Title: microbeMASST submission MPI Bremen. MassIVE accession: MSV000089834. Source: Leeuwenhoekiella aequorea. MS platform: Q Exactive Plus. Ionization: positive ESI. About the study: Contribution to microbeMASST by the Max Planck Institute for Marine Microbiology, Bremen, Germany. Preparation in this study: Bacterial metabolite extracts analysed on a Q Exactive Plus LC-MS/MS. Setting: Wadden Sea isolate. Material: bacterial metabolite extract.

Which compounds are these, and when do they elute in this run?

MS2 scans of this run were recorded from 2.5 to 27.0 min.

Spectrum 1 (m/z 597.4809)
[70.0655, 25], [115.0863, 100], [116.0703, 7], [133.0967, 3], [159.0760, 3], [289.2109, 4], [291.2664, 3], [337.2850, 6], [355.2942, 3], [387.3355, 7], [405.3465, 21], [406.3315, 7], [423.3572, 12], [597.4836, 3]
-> Likely formula C34H64N2O6 ([M+H]+, ion C34H65N2O6+). Retention 21.9 min.
Peak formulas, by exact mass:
  597.4836 C34H65N2O6+ precursor
  423.3572 C25H47N2O3+
  406.3315 C25H44NO3+
  405.3465 C25H45N2O2+
  337.2850 C20H37N2O2+
  116.0703 C5H10NO2+
  115.0863 C5H11N2O+
  70.0655 C4H8N+

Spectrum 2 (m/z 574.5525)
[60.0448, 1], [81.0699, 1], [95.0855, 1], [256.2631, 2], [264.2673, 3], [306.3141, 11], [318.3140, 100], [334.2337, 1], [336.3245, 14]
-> The ion is C38H72NO2+. Retention 22.8 min.
Peak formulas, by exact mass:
  336.3245 C22H42NO+
  318.3140 C22H40N+
  306.3141 C21H40N+

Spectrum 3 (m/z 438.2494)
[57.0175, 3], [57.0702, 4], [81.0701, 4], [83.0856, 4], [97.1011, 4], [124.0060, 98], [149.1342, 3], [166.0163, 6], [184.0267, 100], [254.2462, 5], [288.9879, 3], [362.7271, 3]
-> Likely formula C20H39NO7S ([M+H]+, ion C20H40NO7S+). Retention 22.8 min.
Peak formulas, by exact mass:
  184.0267 C4H10NO5S+
  166.0163 C4H8NO4S+
  124.0060 C2H6NO3S+
  83.0856 C6H11+
  81.0701 C6H9+
  57.0702 C4H9+

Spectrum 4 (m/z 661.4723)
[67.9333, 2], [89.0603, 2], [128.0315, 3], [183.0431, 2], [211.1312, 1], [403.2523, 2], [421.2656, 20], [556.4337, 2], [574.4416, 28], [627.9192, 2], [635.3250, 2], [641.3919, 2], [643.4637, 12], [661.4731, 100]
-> Likely formula C36H66N2O7 ([M+Na]+, ion C36H66N2NaO7+). Likely class: Carboxylic acids and derivatives. Retention 21.6 min.
Peak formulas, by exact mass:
  661.4731 C36H66N2NaO7+ precursor
  643.4637 C36H64N2NaO6+ loss of H2O
  574.4416 C33H61NNaO5+ loss of C3H5NO2
  421.2656 C21H38N2NaO5+
  183.0431 C12H7O2+
  128.0315 C3H7NNaO3+
Chance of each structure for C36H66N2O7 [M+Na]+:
  53% CC(C)CCCCCCCC=CCCC(=O)OC(CCCCCCCCCCC(C)C)CC(=O)NCC(=O)NC(CO)C(=O)O
  13% CCCCCC=CCCCCCCCC(=O)OC(CCCCCCCC)CCCCCCC(=O)NCC(=O)NC(CO)C(=O)O
  34% not listed

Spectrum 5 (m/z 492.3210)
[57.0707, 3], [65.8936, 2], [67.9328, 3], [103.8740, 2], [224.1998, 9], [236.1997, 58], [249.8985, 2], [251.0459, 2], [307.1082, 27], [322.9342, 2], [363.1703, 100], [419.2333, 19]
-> The ion is C28H47NO4P+. Another ion of the same compound would help confirm this. Retention 22.4 min.
Peak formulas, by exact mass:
  419.2333 C24H36O4P+ loss of C4H11N
  363.1703 C20H28O4P+
  307.1082 C16H20O4P+
  236.1997 C15H26NO+
  224.1998 C14H26NO+

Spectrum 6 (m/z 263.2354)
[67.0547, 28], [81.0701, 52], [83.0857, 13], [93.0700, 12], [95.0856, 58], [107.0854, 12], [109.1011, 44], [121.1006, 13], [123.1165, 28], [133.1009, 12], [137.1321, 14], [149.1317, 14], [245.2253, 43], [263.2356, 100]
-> The ion is C18H31O+. Retention 22.9 min.
Peak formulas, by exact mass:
  263.2356 C18H31O+ precursor
  245.2253 C18H29+ loss of H2O
  149.1317 C11H17+
  137.1321 C10H17+
  133.1009 C10H13+
  123.1165 C9H15+
  121.1006 C9H13+
  109.1011 C8H13+
  107.0854 C8H11+
  95.0856 C7H11+
  93.0700 C7H9+
  83.0857 C6H11+
  81.0701 C6H9+
  67.0547 C5H7+

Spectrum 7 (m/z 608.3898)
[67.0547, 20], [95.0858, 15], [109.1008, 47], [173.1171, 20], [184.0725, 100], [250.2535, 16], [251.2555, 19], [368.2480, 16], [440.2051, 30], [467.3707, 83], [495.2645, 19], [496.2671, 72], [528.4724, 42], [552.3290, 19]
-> The ion is C30H59NO9P+. Retention 22.7 min.
Peak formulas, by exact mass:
  552.3290 C26H51NO9P+ loss of C4H8
  496.2671 C22H43NO9P+
  467.3707 C28H51O5+
  440.2051 C18H35NO9P+
  368.2480 C21H37O3P+•
  250.2535 C17H32N+
  184.0725 C5H15NO4P+
  173.1171 C9H17O3+
  109.1008 C8H13+
  95.0858 C7H11+
  67.0547 C5H7+

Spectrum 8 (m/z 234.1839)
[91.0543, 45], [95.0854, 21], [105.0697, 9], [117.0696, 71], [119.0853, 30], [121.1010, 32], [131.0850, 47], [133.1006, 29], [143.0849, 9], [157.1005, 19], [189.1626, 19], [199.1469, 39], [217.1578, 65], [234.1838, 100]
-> The ion is C15H24NO+. Retention 21.7 min.
Peak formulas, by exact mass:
  234.1838 C15H24NO+ precursor
  217.1578 C15H21O+ loss of NH3
  199.1469 C15H19+ loss of H2O + NH3
  189.1626 C14H21+ loss of CH3NO
  157.1005 C12H13+ loss of C3H11NO
  133.1006 C10H13+
  131.0850 C10H11+
  121.1010 C9H13+
  119.0853 C9H11+
  117.0696 C9H9+
  105.0697 C8H9+
  95.0854 C7H11+
  91.0543 C7H7+

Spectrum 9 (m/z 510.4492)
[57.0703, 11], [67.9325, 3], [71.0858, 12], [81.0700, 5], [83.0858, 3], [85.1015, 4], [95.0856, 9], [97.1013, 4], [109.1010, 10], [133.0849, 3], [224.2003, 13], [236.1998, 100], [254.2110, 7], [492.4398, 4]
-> The ion is C31H60NO4+. Retention 22.9 min.
Peak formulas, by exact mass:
  254.2110 C15H28NO2+
  236.1998 C15H26NO+
  224.2003 C14H26NO+
  109.1010 C8H13+
  97.1013 C7H13+
  95.0856 C7H11+
  81.0700 C6H9+
  71.0858 C5H11+
  57.0703 C4H9+

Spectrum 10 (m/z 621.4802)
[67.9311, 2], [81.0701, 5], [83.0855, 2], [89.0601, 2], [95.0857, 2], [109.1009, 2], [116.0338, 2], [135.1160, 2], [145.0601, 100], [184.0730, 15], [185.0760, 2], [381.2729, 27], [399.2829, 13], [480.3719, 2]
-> The ion is C36H65N2O6+. Another ion of the same compound would help confirm this. Retention 21.9 min.
Peak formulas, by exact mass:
  381.2729 C21H37N2O4+
  184.0730 C9H12O4+•
  145.0601 C5H9N2O3+
  81.0701 C6H9+

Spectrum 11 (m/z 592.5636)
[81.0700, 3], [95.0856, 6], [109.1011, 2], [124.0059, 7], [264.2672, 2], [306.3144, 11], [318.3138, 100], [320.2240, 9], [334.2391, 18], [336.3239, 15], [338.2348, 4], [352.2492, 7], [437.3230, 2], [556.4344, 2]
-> Likely formula C38H73NO3 ([M+H]+, ion C38H74NO3+). Retention 22.3 min.
Peak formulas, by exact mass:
  318.3138 C22H40N+
  306.3144 C21H40N+
  95.0856 C7H11+

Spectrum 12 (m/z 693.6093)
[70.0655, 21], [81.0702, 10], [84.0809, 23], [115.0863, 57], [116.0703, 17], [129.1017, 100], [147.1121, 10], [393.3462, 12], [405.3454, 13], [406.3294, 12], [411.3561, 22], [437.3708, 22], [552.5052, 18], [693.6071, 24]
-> Likely formula C42H80N2O5 ([M+H]+, ion C42H81N2O5+). Retention 22.1 min.
Peak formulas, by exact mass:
  693.6071 C42H81N2O5+ precursor
  411.3561 C24H47N2O3+
  406.3294 C25H44NO3+
  405.3454 C25H45N2O2+
  393.3462 C24H45N2O2+
  147.1121 C6H15N2O2+
  129.1017 C6H13N2O+
  116.0703 C5H10NO2+
  115.0863 C5H11N2O+
  84.0809 C5H10N+
  81.0702 C6H9+
  70.0655 C4H8N+
Chance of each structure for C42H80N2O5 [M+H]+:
  7% CCCCCCCCC=CCCCCCCCC(=O)OC(CCCCCCCCCCCCCCC)CC(=O)NC(CCCCN)C(=O)O (in silico)
  3% CCCCCCCCCCCCCCCC(CC(=O)NC(CCCN)C(=O)O)OC(=O)CCCCCCCCCC1CC1CCCCCC
  90% not listed

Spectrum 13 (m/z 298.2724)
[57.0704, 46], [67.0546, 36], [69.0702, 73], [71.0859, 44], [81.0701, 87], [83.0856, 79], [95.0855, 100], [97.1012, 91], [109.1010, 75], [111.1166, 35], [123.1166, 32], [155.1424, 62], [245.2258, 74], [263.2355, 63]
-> The ion is C18H36NO2+. Retention 21.1 min.
Peak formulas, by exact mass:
  263.2355 C18H31O+ loss of H2O + NH3
  245.2258 C18H29+ loss of 2 H2O + NH3
  155.1424 C10H19O+
  123.1166 C9H15+
  111.1166 C8H15+
  109.1010 C8H13+
  97.1012 C7H13+
  95.0855 C7H11+
  83.0856 C6H11+
  81.0701 C6H9+
  71.0859 C5H11+
  69.0702 C5H9+
  67.0546 C5H7+
  57.0704 C4H9+

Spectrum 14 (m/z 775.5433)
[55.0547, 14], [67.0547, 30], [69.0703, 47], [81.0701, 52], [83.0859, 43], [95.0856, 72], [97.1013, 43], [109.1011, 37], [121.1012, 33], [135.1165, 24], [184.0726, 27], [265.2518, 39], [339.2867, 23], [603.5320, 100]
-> Likely formula C42H79O10P ([M+H]+, ion C42H80O10P+). Likely class: Glycerophospholipids. Retention 21.4 min.
Peak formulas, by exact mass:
  603.5320 C39H71O4+
  265.2518 C18H33O+
  184.0726 C9H12O4+•
  135.1165 C10H15+
  121.1012 C9H13+
  109.1011 C8H13+
  97.1013 C7H13+
  95.0856 C7H11+
  83.0859 C6H11+
  81.0701 C6H9+
  69.0703 C5H9+
  67.0547 C5H7+
  55.0547 C4H7+

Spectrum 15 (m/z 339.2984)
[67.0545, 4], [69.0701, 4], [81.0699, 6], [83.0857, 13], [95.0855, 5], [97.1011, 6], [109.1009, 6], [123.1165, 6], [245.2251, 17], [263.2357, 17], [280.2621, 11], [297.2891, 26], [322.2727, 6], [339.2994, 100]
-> The ion is C20H39N2O2+. Retention 21.1 min.
Peak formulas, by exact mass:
  339.2994 C20H39N2O2+ precursor
  322.2727 C20H36NO2+ loss of NH3
  297.2891 C18H37N2O+ loss of C2H2O
  280.2621 C18H34NO+ loss of C2H5NO
  263.2357 C18H31O+ loss of C2H8N2O
  245.2251 C18H29+ loss of C2H10N2O2
  123.1165 C9H15+
  109.1009 C8H13+
  97.1011 C7H13+
  95.0855 C7H11+
  83.0857 C6H11+
  81.0699 C6H9+
  69.0701 C5H9+
  67.0545 C5H7+

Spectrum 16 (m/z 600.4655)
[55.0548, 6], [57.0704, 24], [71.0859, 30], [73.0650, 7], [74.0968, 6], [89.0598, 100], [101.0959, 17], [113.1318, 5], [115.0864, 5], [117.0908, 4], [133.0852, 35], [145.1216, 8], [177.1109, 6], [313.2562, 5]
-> The ion is C30H66NO10+. Retention 22.0 min.
Peak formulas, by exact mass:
  177.1109 C8H17O4+
  145.1216 C8H17O2+
  133.0852 C6H13O3+
  117.0908 C6H13O2+
  113.1318 C8H17+
  101.0959 C6H13O+
  89.0598 C4H9O2+
  73.0650 C4H9O+
  71.0859 C5H11+
  57.0704 C4H9+
  55.0548 C4H7+

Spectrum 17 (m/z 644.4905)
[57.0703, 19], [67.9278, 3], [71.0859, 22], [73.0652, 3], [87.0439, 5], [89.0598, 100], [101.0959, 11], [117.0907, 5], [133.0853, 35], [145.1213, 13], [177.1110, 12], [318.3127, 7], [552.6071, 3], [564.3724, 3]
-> Likely formula C32H66O11 ([M+NH4]+, ion C32H70NO11+). Retention 21.8 min.
Peak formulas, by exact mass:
  177.1110 C8H17O4+
  145.1213 C8H17O2+
  133.0853 C6H13O3+
  117.0907 C6H13O2+
  101.0959 C6H13O+
  89.0598 C4H9O2+
  87.0439 C4H7O2+
  71.0859 C5H11+
  57.0703 C4H9+
Chance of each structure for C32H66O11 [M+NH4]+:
  53% CCCCCCCCCCCCOCCOCCOCCOCCOCCOCCOCCOCCOCCOCCO
  47% not listed

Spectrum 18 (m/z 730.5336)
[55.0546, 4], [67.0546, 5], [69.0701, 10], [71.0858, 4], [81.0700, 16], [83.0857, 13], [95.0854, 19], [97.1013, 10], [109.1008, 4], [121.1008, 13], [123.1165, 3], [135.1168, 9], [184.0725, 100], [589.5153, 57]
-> The ion is C40H77NO8P+. Retention 21.1 min.
Peak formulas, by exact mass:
  184.0725 C5H15NO4P+
  135.1168 C10H15+
  121.1008 C9H13+
  109.1008 C8H13+
  97.1013 C7H13+
  95.0854 C7H11+
  83.0857 C6H11+
  81.0700 C6H9+
  69.0701 C5H9+
  67.0546 C5H7+

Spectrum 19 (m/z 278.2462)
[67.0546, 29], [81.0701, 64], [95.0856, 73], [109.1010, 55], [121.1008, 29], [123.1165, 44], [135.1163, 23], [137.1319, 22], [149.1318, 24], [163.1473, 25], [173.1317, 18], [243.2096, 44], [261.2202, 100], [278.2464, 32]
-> The ion is C18H32NO+. Retention 21.7 min.
Peak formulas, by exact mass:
  278.2464 C18H32NO+ precursor
  261.2202 C18H29O+ loss of NH3
  243.2096 C18H27+ loss of H2O + NH3
  163.1473 C12H19+
  149.1318 C11H17+
  137.1319 C10H17+
  135.1163 C10H15+
  123.1165 C9H15+
  121.1008 C9H13+
  109.1010 C8H13+
  95.0856 C7H11+
  81.0701 C6H9+
  67.0546 C5H7+

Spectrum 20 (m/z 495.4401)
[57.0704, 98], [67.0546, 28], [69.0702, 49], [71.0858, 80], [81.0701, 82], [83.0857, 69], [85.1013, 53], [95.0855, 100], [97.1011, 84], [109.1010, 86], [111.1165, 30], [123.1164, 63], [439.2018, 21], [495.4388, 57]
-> Likely formula C31H60O5 ([M+H-H2O]+, ion C31H59O4+). Retention 22.5 min.
Peak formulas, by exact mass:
  495.4388 C31H59O4+ precursor
  123.1164 C9H15+
  111.1165 C8H15+
  109.1010 C8H13+
  97.1011 C7H13+
  95.0855 C7H11+
  85.1013 C6H13+
  83.0857 C6H11+
  81.0701 C6H9+
  71.0858 C5H11+
  69.0702 C5H9+
  67.0546 C5H7+
  57.0704 C4H9+
